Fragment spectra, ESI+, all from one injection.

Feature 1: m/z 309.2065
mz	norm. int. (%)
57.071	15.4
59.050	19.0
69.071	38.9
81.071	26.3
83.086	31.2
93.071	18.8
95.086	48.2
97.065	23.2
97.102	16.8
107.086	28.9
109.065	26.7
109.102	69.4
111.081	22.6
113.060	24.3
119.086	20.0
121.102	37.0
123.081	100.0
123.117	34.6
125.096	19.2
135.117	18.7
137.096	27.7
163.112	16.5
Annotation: Ion formula C18H29O4+; adduct and structure open. It comes off at 789 s.
Peaks: m/z 57.071 C4H9+; m/z 59.050 C3H7O+; m/z 69.071 C5H9+; m/z 81.071 C6H9+; m/z 83.086 C6H11+; m/z 93.071 C7H9+; m/z 95.086 C7H11+; m/z 97.065 C6H9O+; m/z 97.102 C7H13+; m/z 107.086 C8H11+; m/z 109.065 C7H9O+; m/z 109.102 C8H13+; m/z 111.081 C7H11O+; m/z 113.060 C6H9O2+; m/z 119.086 C9H11+; m/z 123.117 C9H15+; m/z 125.096 C8H13O+; m/z 135.117 C10H15+; m/z 137.096 C9H13O+; m/z 163.112 C11H15O+

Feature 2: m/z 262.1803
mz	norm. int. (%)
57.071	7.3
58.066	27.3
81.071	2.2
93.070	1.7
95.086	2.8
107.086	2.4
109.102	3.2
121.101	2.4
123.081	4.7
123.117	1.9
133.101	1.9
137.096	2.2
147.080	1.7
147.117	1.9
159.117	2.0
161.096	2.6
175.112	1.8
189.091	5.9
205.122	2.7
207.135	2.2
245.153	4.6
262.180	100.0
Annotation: Tentative composition C16H24NO2+. It comes off at 808 s.
Peaks: m/z 57.071 C4H9+; m/z 58.066 C3H8N+; m/z 81.071 C6H9+; m/z 93.070 C7H9+; m/z 95.086 C7H11+; m/z 107.086 C8H11+; m/z 109.102 C8H13+; m/z 123.117 C9H15+; m/z 137.096 C9H13O+; m/z 147.080 C10H11O+; m/z 147.117 C11H15+; m/z 159.117 C12H15+; m/z 161.096 C11H13O+; m/z 175.112 C12H15O+ (loss of C4H9NO); m/z 189.091 C12H13O2+ (loss of C4H11N); m/z 205.122 C13H17O2+ (loss of C3H7N); m/z 245.153 C16H21O2+ (loss of NH3); m/z 262.180 C16H24NO2+ (precursor)

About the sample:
Listed for the study as a whole: Synechococcus, environmental samples
Instrument: Q Exactive
Method: Pos mode, MS2
Material: marine DOM
Title: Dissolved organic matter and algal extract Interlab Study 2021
